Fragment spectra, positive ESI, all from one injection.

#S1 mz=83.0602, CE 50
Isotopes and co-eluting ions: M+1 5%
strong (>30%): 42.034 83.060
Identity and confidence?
The ion is C4H7N2+. tR 15.1 min.

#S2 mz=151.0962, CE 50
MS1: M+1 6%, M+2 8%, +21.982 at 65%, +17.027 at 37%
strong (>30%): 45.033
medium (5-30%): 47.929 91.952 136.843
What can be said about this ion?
The ion is C6H15O4+. tR 15.1 min.
Chance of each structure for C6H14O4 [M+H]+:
  Triethylene glycol, OCCOCCOCCO: 0.25
  2,4-dimethoxybutane-1,3-diol, COCC(O)C(CO)OC: 0.04
  none of these: 0.71

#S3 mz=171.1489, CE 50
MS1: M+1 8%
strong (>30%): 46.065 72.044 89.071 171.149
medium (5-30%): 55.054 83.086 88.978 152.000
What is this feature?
Main product ions: 89.071 C3H9N2O+, 83.086 C6H11+, 72.044 C3H6NO+, 55.054 C4H7+, 46.065 C2H8N+. [M+H]+ of C9H18N2O: 3-Cyclohexyl-1,1-dimethylurea, CN(C)C(=O)NC1CCCCC1. Likely class: Organic carbonic acids and derivatives. tR 15.0 min.
Chance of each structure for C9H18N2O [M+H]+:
  3-Cyclohexyl-1,1-dimethylurea, CN(C)C(=O)NC1CCCCC1: 0.92
  none of these: 0.08

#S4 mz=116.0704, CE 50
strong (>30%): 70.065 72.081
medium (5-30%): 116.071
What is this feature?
[M+H]+ of C5H9NO2: Proline, O=C(O)C1CCCN1. Likely class: Carboxylic acids and derivatives. tR 15.1 min.
Chance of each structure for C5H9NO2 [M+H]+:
  Proline, O=C(O)C1CCCN1: 0.96
  none of these: 0.04

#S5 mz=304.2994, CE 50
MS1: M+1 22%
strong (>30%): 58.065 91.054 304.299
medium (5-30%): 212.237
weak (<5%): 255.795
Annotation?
Fragment formulas: 91.054 C7H7+, 58.065 C3H8N+. The ion is C21H38N+. Likely class: Benzene and substituted derivatives. tR 15.2 min.

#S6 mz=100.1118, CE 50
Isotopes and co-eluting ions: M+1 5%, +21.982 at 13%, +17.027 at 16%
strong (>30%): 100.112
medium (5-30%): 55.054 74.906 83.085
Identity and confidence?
The ion is C6H14N+. tR 15.2 min.

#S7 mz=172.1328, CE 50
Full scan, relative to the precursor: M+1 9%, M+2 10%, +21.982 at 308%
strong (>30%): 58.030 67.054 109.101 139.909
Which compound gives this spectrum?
The ion is C9H18NO2+. tR 15.1 min.

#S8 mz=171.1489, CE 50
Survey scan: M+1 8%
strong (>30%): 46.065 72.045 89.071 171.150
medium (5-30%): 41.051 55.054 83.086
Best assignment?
[M+H]+ of C9H18N2O: 3-Cyclohexyl-1,1-dimethylurea, CN(C)C(=O)NC1CCCCC1. Likely class: Organic carbonic acids and derivatives. tR 15.2 min.
Chance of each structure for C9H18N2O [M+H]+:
  3-Cyclohexyl-1,1-dimethylurea, CN(C)C(=O)NC1CCCCC1: 0.92
  none of these: 0.08

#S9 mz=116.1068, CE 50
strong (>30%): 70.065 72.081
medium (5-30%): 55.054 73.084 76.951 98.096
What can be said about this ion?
Fragments: 98.096 C6H12N+, 72.081 C4H10N+, 70.065 C4H8N+. The ion is C6H14NO+. tR 15.1 min.

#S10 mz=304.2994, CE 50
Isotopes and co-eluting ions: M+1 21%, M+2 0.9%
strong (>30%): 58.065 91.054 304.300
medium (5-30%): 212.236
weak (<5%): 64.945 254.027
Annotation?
[M]+ of C21H38N: Benzododecinium, CCCCCCCCCCCC[N+](C)(C)Cc1ccccc1, or an isomer much like it. Likely class: Benzene and substituted derivatives. tR 15.1 min.
Chance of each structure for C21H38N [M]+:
  Benzododecinium, CCCCCCCCCCCC[N+](C)(C)Cc1ccccc1: 0.97
  none of these: 0.03

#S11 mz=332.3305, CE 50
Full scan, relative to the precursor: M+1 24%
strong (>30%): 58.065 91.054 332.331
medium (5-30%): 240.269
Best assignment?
[M]+ of C23H42N: Benzyl-dimethyl-tetradecylammonium, CCCCCCCCCCCCCC[N+](C)(C)Cc1ccccc1, or an isomer much like it. Likely class: Benzene and substituted derivatives. tR 15.2 min.
Chance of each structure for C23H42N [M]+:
  Benzyl-dimethyl-tetradecylammonium, CCCCCCCCCCCCCC[N+](C)(C)Cc1ccccc1: 0.96
  none of these: 0.04

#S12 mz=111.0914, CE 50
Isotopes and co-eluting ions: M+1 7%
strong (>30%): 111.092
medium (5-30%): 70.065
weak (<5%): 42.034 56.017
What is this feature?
The ion is C6H11N2+. tR 15.1 min.

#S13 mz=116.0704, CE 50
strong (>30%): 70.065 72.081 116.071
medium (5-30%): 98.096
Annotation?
Fragments: 72.081 C4H10N+, 70.065 C4H8N+. [M+H]+ of C5H9NO2: Proline, O=C(O)C1CCCN1. Likely class: Carboxylic acids and derivatives. tR 15.0 min.
Chance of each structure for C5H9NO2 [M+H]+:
  Proline, O=C(O)C1CCCN1: 0.94
  none of these: 0.06

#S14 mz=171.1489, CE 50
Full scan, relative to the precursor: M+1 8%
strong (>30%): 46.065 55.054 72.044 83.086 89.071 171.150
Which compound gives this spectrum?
Peaks explained: 89.071 C3H9N2O+, 72.044 C3H6NO+, 46.065 C2H8N+. [M+H]+ of C9H18N2O: 3-Cyclohexyl-1,1-dimethylurea, CN(C)C(=O)NC1CCCCC1. Likely class: Organic carbonic acids and derivatives. tR 15.1 min.
Chance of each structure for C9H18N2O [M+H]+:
  3-Cyclohexyl-1,1-dimethylurea, CN(C)C(=O)NC1CCCCC1: 0.92
  none of these: 0.08

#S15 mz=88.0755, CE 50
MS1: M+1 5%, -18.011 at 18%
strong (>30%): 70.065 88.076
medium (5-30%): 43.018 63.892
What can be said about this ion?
Likely formula C4H9NO ([M+H]+, ion C4H10NO+). tR 15.0 min.
Chance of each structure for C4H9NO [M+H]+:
  2-(1-Aziridinyl)ethanol, OCCN1CC1: 0.21
  Dimethylacetamide, CC(=O)N(C)C: 0.05
  pyrrolidin-3-ol, OC1CCNC1: 0.05
  2-methylazetidin-2-ol, CC1(O)CCN1: 0.03
  none of these: 0.66

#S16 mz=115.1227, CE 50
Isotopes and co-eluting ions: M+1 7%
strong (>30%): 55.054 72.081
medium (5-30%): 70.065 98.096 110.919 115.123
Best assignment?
Main product ions: 98.096 C6H12N+, 72.081 C4H10N+, 70.065 C4H8N+, 55.054 C4H7+. Likely formula C6H14N2 ([M+H]+, ion C6H15N2+). tR 15.1 min.
Chance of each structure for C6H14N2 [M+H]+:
  2,4,5-trimethylimidazolidine, CC1NC(C)C(C)N1: 0.05
  2-methyl-1,3-diazepane, CC1NCCCCN1: 0.04
  N'-ethenylbutane-1,4-diamine, C=CNCCCCN: 0.04
  2-(aziridin-1-yl)-2-methylpropan-1-amine, CC(C)(CN)N1CC1: 0.03
  none of these: 0.84

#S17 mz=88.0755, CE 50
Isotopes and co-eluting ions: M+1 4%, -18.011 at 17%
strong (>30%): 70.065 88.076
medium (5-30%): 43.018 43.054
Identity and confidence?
Likely formula C4H9NO ([M+H]+, ion C4H10NO+). tR 15.1 min.
Chance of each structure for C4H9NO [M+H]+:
  3-aminobutan-2-one, CC(=O)C(C)N: 0.19
  none of these: 0.81

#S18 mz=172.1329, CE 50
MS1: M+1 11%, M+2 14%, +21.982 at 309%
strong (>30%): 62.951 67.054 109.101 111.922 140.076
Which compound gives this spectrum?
Fragments: 109.101 C8H13+, 67.054 C5H7+. The ion is C9H18NO2+. tR 15.1 min.

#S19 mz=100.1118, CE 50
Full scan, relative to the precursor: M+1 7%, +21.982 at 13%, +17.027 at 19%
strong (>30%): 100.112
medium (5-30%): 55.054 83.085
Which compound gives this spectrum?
The ion is C6H14N+. tR 15.1 min.

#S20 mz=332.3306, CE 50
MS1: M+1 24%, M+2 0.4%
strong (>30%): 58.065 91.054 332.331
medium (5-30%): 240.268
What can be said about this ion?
Main product ions: 91.054 C7H7+, 58.065 C3H8N+. The ion is C23H42N+. Likely class: Benzene and substituted derivatives. tR 15.1 min.

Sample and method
MS platform: Thermo Orbitrap Exploris 240
Run details: run type: blank
Dataset: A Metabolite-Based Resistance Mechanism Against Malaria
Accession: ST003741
